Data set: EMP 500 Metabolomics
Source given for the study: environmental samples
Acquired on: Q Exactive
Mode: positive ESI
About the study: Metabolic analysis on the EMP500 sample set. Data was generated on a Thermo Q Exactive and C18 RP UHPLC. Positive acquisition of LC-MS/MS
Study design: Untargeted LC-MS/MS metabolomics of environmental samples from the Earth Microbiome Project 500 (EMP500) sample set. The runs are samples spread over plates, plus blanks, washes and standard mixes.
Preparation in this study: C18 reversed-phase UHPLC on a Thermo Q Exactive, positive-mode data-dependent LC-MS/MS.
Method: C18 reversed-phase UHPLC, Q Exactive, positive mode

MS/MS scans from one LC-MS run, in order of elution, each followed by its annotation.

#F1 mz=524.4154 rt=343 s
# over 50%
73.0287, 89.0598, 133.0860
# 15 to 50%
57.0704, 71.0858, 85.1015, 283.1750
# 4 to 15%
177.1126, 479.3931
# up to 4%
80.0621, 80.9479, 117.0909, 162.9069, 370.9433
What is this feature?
Likely formula C27H54O8 ([M+NH4]+, ion C27H58NO8+).
Fragment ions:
  m/z 57.0704 C4H9+
  m/z 71.0858 C5H11+
  m/z 73.0287 C3H5O2+
  m/z 85.1015 C6H13+
  m/z 283.1750 C12H27O7+
  m/z 479.3931 C26H55O7+ (CH3NO lost)
Ranked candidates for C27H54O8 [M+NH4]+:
  14% CCCCCCCCCCCCCCOCCOCCOCCOCCOCCOCCOC=O (in silico)
  86% not listed

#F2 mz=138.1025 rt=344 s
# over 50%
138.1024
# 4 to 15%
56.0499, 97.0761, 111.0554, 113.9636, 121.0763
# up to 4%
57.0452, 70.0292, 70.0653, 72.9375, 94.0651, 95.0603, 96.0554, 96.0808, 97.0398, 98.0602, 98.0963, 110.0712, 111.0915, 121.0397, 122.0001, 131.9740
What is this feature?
The ion is C7H12N3+.
Fragment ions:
  m/z 56.0499 C3H6N+ (C4H6N2 lost)
  m/z 57.0452 C2H5N2+ (C5H7N lost)
  m/z 70.0653 C4H8N+ (C3H4N2 lost)
  m/z 94.0651 C6H8N+ (CH4N2 lost)
  m/z 95.0603 C5H7N2+ (C2H5N lost)
  m/z 96.0554 C4H6N3+ (C3H6 lost)
  m/z 96.0808 C6H10N+ (CH2N2 lost)
  m/z 97.0761 C5H9N2+ (C2H3N lost)
  m/z 98.0963 C6H12N+ (CN2 lost)
  m/z 110.0712 C5H8N3+ (C2H4 lost)
  m/z 111.0915 C6H11N2+ (HCN lost)
  m/z 121.0763 C7H9N2+ (NH3 lost)
  m/z 138.1024 precursor

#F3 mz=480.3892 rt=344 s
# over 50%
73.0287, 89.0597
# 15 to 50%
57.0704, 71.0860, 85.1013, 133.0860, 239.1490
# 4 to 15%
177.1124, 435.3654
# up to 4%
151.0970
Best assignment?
Likely formula C25H50O7 ([M+NH4]+, ion C25H54NO7+). Likely class: Carboxylic acids and derivatives.
Fragment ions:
  m/z 57.0704 C4H9+
  m/z 71.0860 C5H11+
  m/z 73.0287 C3H5O2+
  m/z 85.1013 C6H13+
  m/z 239.1490 C10H23O6+
Ranked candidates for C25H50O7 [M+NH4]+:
  11% CCCCCCCCCCCCCCOCCOCCOCCOCCOCCOC=O (in silico)
  5% CCCCCCCCCCCCCOCCOCCOCCOCCOCCOC(C)=O
  84% not listed

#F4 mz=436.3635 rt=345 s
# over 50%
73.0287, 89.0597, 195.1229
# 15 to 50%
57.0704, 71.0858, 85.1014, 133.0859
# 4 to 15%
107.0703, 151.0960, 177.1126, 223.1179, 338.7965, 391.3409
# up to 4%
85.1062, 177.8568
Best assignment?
Likely formula C23H46O6 ([M+NH4]+, ion C23H50NO6+). Likely class: Carboxylic acids and derivatives.
Fragment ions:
  m/z 57.0704 C4H9+
  m/z 71.0858 C5H11+
  m/z 73.0287 C3H5O2+
  m/z 85.1014 C6H13+
  m/z 107.0703 C4H11O3+
  m/z 151.0960 C6H15O4+
  m/z 195.1229 C8H19O5+
  m/z 223.1179 C9H19O6+
  m/z 391.3409 C22H47O5+ (CH3NO lost)
Ranked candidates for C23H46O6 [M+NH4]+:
  21% CCCCCCCCCCCCCCOCCOCCOCCOCCOC=O (in silico)
  79% not listed

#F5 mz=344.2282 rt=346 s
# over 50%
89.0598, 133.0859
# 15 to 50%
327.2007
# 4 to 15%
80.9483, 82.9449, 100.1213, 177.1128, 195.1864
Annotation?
Best structure, with high confidence: heptaethylene glycol, OCCOCCOCCOCCOCCOCCOCCO (C14H30O8, [M+NH4]+). Likely class: Organooxygen compounds.
Fragment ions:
  m/z 89.0598 C4H9O2+ (*CCOCCO)
  m/z 133.0859 C6H13O3+ (*CCOCCOCCO)
  m/z 177.1128 C8H17O4+ (*CCOCCOCCOCCO)
  m/z 327.2007 C14H31O8+ (NH3 lost)
Ranked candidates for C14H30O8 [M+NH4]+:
  94% heptaethylene glycol, OCCOCCOCCOCCOCCOCCOCCO
  6% not listed

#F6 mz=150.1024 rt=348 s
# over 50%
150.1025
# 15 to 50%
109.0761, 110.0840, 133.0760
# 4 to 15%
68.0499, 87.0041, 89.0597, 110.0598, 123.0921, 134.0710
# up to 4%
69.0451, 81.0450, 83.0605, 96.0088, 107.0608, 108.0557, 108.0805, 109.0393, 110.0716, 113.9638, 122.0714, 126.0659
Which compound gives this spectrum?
The ion is C8H12N3+.
Fragment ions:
  m/z 68.0499 C4H6N+ (C4H6N2 lost)
  m/z 69.0451 C3H5N2+ (C5H7N lost)
  m/z 83.0605 C4H7N2+ (C4H5N lost)
  m/z 107.0608 C6H7N2+ (C2H5N lost)
  m/z 108.0557 C5H6N3+ (C3H6 lost)
  m/z 108.0805 C7H10N+ (CH2N2 lost)
  m/z 109.0761 C6H9N2+ (C2H3N lost)
  m/z 110.0716 C5H8N3+ (C3H4 lost)
  m/z 123.0921 C7H11N2+ (HCN lost)
  m/z 133.0760 C8H9N2+ (NH3 lost)
  m/z 134.0710 C7H8N3+ (CH4 lost)
  m/z 150.1025 precursor

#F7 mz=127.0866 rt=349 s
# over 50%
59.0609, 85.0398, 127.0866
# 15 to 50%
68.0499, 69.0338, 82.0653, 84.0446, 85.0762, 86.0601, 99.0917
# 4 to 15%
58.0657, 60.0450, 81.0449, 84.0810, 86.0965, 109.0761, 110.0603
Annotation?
Likely formula C6H10N2O ([M+H]+, ion C6H11N2O+).
Fragment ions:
  m/z 58.0657 C3H8N+ (C3H3NO lost)
  m/z 59.0609 C2H7N2+ (C4H4O lost)
  m/z 60.0450 C2H6NO+ (C4H5N lost)
  m/z 68.0499 C4H6N+ (C2H5NO lost)
  m/z 69.0338 C4H5O+ (C2H6N2 lost)
  m/z 81.0449 C4H5N2+ (C2H6O lost)
  m/z 82.0653 C5H8N+ (CH3NO lost)
  m/z 84.0446 C4H6NO+ (C2H5N lost)
  m/z 84.0810 C5H10N+ (HNCO lost)
  m/z 85.0398 C3H5N2O+ (C3H6 lost)
  m/z 85.0762 C4H9N2+ (C2H2O lost)
  m/z 86.0601 C4H8NO+ (C2H3N lost)
  m/z 99.0917 C5H11N2+ (CO lost)
  m/z 109.0761 C6H9N2+ (H2O lost)
  m/z 110.0603 C6H8NO+ (NH3 lost)
  m/z 127.0866 precursor
Ranked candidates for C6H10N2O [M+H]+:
  27% 2,4-dimethyl-4,5-dihydro-1H-pyrimidin-6-one, CC1=NC(C)CC(=O)N1
  6% 2-methyl-1,4,5,6-tetrahydro-1,3-diazepin-7-one, CC1=NCCCC(=O)N1
  67% not listed

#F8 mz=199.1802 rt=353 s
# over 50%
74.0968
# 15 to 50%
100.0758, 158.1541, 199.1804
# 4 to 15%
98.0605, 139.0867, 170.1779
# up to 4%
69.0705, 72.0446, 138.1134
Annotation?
Likely formula C11H22N2O ([M+H]+, ion C11H23N2O+).
Fragment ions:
  m/z 74.0968 C4H12N+ (C7H11NO lost)
  m/z 98.0605 C5H8NO+ (C6H15N lost)
  m/z 100.0758 C5H10NO+ (C6H13N lost)
  m/z 158.1541 C9H20NO+ (C2H3N lost)
  m/z 199.1804 precursor
Ranked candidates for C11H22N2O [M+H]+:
  36% 3-cyclohexyl-1,1-diethylurea, CCN(CC)C(=O)NC1CCCCC1
  64% not listed

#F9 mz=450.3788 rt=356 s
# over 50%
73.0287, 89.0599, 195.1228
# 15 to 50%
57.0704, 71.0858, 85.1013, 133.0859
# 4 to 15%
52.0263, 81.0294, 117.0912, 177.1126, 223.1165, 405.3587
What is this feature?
Likely formula C24H48O6 ([M+NH4]+, ion C24H52NO6+). Likely class: Carboxylic acids and derivatives.
Fragment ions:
  m/z 57.0704 C4H9+
  m/z 71.0858 C5H11+
  m/z 73.0287 C3H5O2+
  m/z 85.1013 C6H13+
  m/z 117.0912 C6H13O2+
  m/z 195.1228 C8H19O5+
  m/z 405.3587 C23H49O5+ (CH3NO lost)
Ranked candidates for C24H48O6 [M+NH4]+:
  20% CCCCCCCCCCCCCCCOCCOCCOCCOCCOC=O (in silico)
  80% not listed

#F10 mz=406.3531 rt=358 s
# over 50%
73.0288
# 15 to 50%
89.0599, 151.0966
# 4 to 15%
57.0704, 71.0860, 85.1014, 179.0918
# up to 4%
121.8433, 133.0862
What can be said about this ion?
Likely formula C22H44O5 ([M+NH4]+, ion C22H48NO5+).
Fragment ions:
  m/z 57.0704 C4H9+
  m/z 71.0860 C5H11+
  m/z 73.0288 C3H5O2+
  m/z 85.1014 C6H13+
  m/z 151.0966 C6H15O4+
  m/z 179.0918 C7H15O5+
Ranked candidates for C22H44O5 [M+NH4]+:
  16% CCCCCCCCCCCCCCCOCCOCCOCCOC=O (in silico)
  84% not listed

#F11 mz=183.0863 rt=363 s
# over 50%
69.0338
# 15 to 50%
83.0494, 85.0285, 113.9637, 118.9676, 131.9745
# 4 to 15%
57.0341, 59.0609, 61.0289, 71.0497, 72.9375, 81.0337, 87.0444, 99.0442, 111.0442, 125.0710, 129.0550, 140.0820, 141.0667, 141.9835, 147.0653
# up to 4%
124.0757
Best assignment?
Likely formula C6H14O6 ([M+H]+, ion C6H15O6+).
Fragment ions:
  m/z 57.0341 C3H5O+ (C3H10O5 lost)
  m/z 61.0289 C2H5O2+ (C4H10O4 lost)
  m/z 69.0338 C4H5O+ (C2H10O5 lost)
  m/z 71.0497 C4H7O+ (C2H8O5 lost)
  m/z 81.0337 C5H5O+ (CH10O5 lost)
  m/z 83.0494 C5H7O+ (CH8O5 lost)
  m/z 85.0285 C4H5O2+ (C2H10O4 lost)
  m/z 87.0444 C4H7O2+ (C2H8O4 lost)
  m/z 99.0442 C5H7O2+ (CH8O4 lost)
  m/z 111.0442 C6H7O2+ (H8O4 lost)
  m/z 129.0550 C6H9O3+ (3 H2O lost)
  m/z 147.0653 C6H11O4+ (2 H2O lost)
Ranked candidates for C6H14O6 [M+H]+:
  47% Mannitol, OCC(O)C(O)C(O)C(O)CO
  53% not listed

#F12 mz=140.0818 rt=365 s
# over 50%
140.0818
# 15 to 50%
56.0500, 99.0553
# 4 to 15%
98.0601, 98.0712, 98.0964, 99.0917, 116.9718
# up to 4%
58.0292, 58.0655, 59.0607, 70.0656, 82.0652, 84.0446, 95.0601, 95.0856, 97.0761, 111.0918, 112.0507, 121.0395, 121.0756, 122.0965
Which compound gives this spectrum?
The ion is C6H10N3O+.
Fragment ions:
  m/z 56.0500 C3H6N+ (C3H4N2O lost)
  m/z 58.0292 C2H4NO+ (C4H6N2 lost)
  m/z 58.0655 C3H8N+ (C3H2N2O lost)
  m/z 59.0607 C2H7N2+ (C4H3NO lost)
  m/z 70.0656 C4H8N+ (C2H2N2O lost)
  m/z 82.0652 C5H8N+ (CH2N2O lost)
  m/z 84.0446 C4H6NO+ (C2H4N2 lost)
  m/z 95.0601 C5H7N2+ (CH3NO lost)
  m/z 97.0761 C5H9N2+ (HNCO lost)
  m/z 98.0601 C5H8NO+ (CH2N2 lost)
  m/z 98.0712 C4H8N3+ (C2H2O lost)
  m/z 99.0553 C4H7N2O+ (C2H3N lost)
  m/z 112.0507 C4H6N3O+ (C2H4 lost)
  m/z 140.0818 precursor

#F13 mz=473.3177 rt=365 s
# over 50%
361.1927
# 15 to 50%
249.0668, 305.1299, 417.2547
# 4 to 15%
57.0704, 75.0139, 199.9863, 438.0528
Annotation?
Likely formula C29H45O3P ([M+H]+, ion C29H46O3P+). Likely class: Benzene and substituted derivatives.
Fragment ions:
  m/z 57.0704 C4H9+
  m/z 249.0668 C13H14O3P+
  m/z 305.1299 C17H22O3P+ (C12H24 lost)
  m/z 361.1927 C21H30O3P+ (C8H16 lost)
  m/z 417.2547 C25H38O3P+ (C4H8 lost)
Ranked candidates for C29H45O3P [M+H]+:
  25% CC(C)(C)c1ccc(OP(C)(=O)Oc2ccc(C(C)(C)C)cc2C(C)(C)C)c(C(C)(C)C)c1
  14% bis(2,4-ditert-butylphenyl) methyl phosphite, COP(Oc1ccc(C(C)(C)C)cc1C(C)(C)C)Oc1ccc(C(C)(C)C)cc1C(C)(C)C
  11% Cc1cc(C(C)(C)C)c(OP(O)Oc2ccc(C(C)(C)C)cc2C(C)(C)C)c(C(C)(C)C)c1
  50% not listed

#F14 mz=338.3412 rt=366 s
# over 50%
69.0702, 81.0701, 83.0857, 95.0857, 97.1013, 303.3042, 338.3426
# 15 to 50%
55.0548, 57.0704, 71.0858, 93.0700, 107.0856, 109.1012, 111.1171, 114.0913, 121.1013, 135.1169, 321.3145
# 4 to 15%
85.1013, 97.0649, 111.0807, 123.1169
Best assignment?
C22H43NO, seen as [M+H]+: FA 22:1 amide.
Fragment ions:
  m/z 55.0548 C4H7+
  m/z 57.0704 C4H9+
  m/z 69.0702 C5H9+
  m/z 71.0858 C5H11+
  m/z 81.0701 C6H9+
  m/z 83.0857 C6H11+
  m/z 85.1013 C6H13+
  m/z 93.0700 C7H9+
  m/z 95.0857 C7H11+
  m/z 97.0649 C6H9O+
  m/z 97.1013 C7H13+
  m/z 107.0856 C8H11+
  m/z 109.1012 C8H13+
  m/z 111.0807 C7H11O+
  m/z 111.1171 C8H15+
  m/z 114.0913 C6H12NO+
  m/z 121.1013 C9H13+
  m/z 123.1169 C9H15+
  m/z 135.1169 C10H15+
  m/z 303.3042 C22H39+ (H2O + NH3 lost)
  m/z 321.3145 C22H41O+ (NH3 lost)
  m/z 338.3426 precursor

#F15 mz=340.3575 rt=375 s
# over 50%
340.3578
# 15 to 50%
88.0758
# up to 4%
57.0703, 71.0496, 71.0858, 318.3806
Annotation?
Likely formula C22H45NO ([M+H]+, ion C22H46NO+).
Fragment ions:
  m/z 57.0703 C4H9+
  m/z 71.0496 C4H7O+
  m/z 71.0858 C5H11+
  m/z 88.0758 C4H10NO+
  m/z 340.3578 precursor
Ranked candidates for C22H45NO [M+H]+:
  47% N-octadecylbutanamide, CCCCCCCCCCCCCCCCCCNC(=O)CCC
  4% 2-methyl-N-octadecylpropanamide, CCCCCCCCCCCCCCCCCCNC(=O)C(C)C
  49% not listed

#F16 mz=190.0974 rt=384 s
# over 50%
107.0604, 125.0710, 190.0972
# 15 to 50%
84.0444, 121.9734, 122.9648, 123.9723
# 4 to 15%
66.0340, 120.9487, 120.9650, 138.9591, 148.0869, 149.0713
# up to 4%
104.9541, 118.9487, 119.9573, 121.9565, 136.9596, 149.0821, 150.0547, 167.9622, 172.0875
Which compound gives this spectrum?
Likely formula C10H11N3O ([M+H]+, ion C10H12N3O+).
Fragment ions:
  m/z 66.0340 C4H4N+ (C6H8N2O lost)
  m/z 84.0444 C4H6NO+ (C6H6N2 lost)
  m/z 107.0604 C6H7N2+ (C4H5NO lost)
  m/z 125.0710 C6H9N2O+ (C4H3N lost)
  m/z 148.0869 C8H10N3+ (C2H2O lost)
  m/z 149.0713 C8H9N2O+ (C2H3N lost)
  m/z 190.0972 precursor
Ranked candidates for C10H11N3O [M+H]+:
  20% Cc1cc(C)n2c(=O)cc(C)nc2n1 (in silico)
  80% not listed

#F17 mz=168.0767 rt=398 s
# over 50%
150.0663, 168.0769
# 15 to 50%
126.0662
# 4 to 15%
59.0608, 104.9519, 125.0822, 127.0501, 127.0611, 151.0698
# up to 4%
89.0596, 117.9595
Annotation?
Likely formula C7H9N3O2 ([M+H]+, ion C7H10N3O2+).
Fragment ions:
  m/z 59.0608 C2H7N2+ (C5H3NO2 lost)
  m/z 126.0662 C5H8N3O+ (C2H2O lost)
  m/z 127.0501 C5H7N2O2+ (C2H3N lost)
  m/z 150.0663 C7H8N3O+ (H2O lost)
  m/z 168.0769 precursor
Ranked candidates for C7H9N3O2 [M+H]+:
  6% N-(6-methoxypyrimidin-4-yl)acetamide, COc1cc(NC(C)=O)ncn1
  4% CC(=O)c1c(N)nc(C)[nH]c1=O (in silico)
  3% N-(2-methyl-6-oxo-1H-pyrimidin-4-yl)acetamide, CC(=O)Nc1cc(=O)[nH]c(C)n1 (in silico)
  87% not listed

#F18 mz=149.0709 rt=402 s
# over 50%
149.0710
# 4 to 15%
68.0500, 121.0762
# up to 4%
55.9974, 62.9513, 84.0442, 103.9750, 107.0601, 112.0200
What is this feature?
The ion is C8H9N2O+.
Fragment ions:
  m/z 68.0500 C4H6N+ (C4H3NO lost)
  m/z 84.0442 C4H6NO+ (C4H3N lost)
  m/z 107.0601 C6H7N2+ (C2H2O lost)
  m/z 121.0762 C7H9N2+ (CO lost)
  m/z 149.0710 precursor

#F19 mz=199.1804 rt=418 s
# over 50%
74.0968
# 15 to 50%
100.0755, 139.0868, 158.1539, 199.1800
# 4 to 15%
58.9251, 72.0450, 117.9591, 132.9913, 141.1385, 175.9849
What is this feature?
The ion is C11H23N2O+.
Fragment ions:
  m/z 72.0450 C3H6NO+ (C8H17N lost)
  m/z 74.0968 C4H12N+ (C7H11NO lost)
  m/z 100.0755 C5H10NO+ (C6H13N lost)
  m/z 141.1385 C8H17N2+ (C3H6O lost)
  m/z 158.1539 C9H20NO+ (C2H3N lost)
  m/z 199.1800 precursor

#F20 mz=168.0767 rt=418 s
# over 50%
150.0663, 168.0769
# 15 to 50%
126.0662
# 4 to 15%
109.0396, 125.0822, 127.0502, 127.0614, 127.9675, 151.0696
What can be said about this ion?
Likely formula C7H9N3O2 ([M+H]+, ion C7H10N3O2+).
Fragment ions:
  m/z 109.0396 C5H5N2O+ (C2H5NO lost)
  m/z 126.0662 C5H8N3O+ (C2H2O lost)
  m/z 127.0502 C5H7N2O2+ (C2H3N lost)
  m/z 150.0663 C7H8N3O+ (H2O lost)
  m/z 168.0769 precursor
Ranked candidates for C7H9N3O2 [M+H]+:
  6% N-(6-methoxypyrimidin-4-yl)acetamide, COc1cc(NC(C)=O)ncn1
  4% CC(=O)c1c(N)nc(C)[nH]c1=O (in silico)
  3% N-(2-methyl-6-oxo-1H-pyrimidin-4-yl)acetamide, CC(=O)Nc1cc(=O)[nH]c(C)n1 (in silico)
  87% not listed

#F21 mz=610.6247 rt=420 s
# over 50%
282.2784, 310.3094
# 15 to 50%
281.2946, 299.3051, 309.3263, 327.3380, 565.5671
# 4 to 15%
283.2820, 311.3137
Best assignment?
The ion is C38H80N3O2+. Another ion of the same compound would help confirm this.
Fragment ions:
  m/z 281.2946 C18H37N2+
  m/z 282.2784 C18H36NO+
  m/z 299.3051 C18H39N2O+
  m/z 309.3263 C20H41N2+
  m/z 310.3094 C20H40NO+
  m/z 327.3380 C20H43N2O+
  m/z 565.5671 C36H73N2O2+ (C2H7N lost)

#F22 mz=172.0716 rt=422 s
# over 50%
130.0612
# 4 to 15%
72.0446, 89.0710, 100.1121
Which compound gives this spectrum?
Likely formula C6H9N3O3 ([M+H]+, ion C6H10N3O3+).
Fragment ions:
  m/z 72.0446 C3H6NO+ (C3H4N2O2 lost)
  m/z 89.0710 C3H9N2O+ (C3HNO2 lost)
  m/z 130.0612 C4H8N3O2+ (C2H2O lost)
Ranked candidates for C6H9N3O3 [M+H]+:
  11% 1-[2-(nitromethylidene)imidazolidin-1-yl]ethanone, CC(=O)N1CCNC1=C[N+](=O)[O-]
  89% not listed

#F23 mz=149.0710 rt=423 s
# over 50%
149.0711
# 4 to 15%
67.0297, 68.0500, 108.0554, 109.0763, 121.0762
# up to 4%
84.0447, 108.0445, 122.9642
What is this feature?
The ion is C8H9N2O+.
Fragment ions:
  m/z 67.0297 C3H3N2+ (C5H6O lost)
  m/z 68.0500 C4H6N+ (C4H3NO lost)
  m/z 84.0447 C4H6NO+ (C4H3N lost)
  m/z 108.0445 C6H6NO+ (C2H3N lost)
  m/z 121.0762 C7H9N2+ (CO lost)
  m/z 149.0711 precursor

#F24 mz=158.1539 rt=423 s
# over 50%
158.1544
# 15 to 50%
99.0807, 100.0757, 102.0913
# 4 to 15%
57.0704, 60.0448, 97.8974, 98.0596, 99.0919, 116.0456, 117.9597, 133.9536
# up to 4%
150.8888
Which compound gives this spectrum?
Likely formula C9H19NO ([M+H]+, ion C9H20NO+).
Fragment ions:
  m/z 57.0704 C4H9+ (C5H11NO lost)
  m/z 60.0448 C2H6NO+ (C7H14 lost)
  m/z 99.0807 C6H11O+ (C3H9N lost)
  m/z 100.0757 C5H10NO+ (C4H10 lost)
  m/z 102.0913 C5H12NO+ (C4H8 lost)
  m/z 158.1544 precursor
Ranked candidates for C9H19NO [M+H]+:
  8% N,N-dibutylformamide, CCCCN(C=O)CCCC
  5% N-heptylacetamide, CCCCCCCNC(C)=O
  5% 3-methyl-N-propylpentanamide, CCCNC(=O)CC(C)CC
  82% not listed

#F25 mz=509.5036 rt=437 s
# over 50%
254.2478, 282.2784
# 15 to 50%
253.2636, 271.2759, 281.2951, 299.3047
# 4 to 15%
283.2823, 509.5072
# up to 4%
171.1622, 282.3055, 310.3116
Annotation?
Likely formula C32H64N2O2 ([M+H]+, ion C32H65N2O2+). Likely class: Fatty Acyls.
Fragment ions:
  m/z 253.2636 C16H33N2+
  m/z 254.2478 C16H32NO+
  m/z 271.2759 C16H35N2O+
  m/z 281.2951 C18H37N2+
  m/z 282.2784 C18H36NO+
  m/z 299.3047 C18H39N2O+
  m/z 509.5072 precursor
Ranked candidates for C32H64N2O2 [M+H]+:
  50% N-[2-(tetradecanoylamino)ethyl]hexadecanamide, CCCCCCCCCCCCCCCC(=O)NCCNC(=O)CCCCCCCCCCCCC
  50% not listed
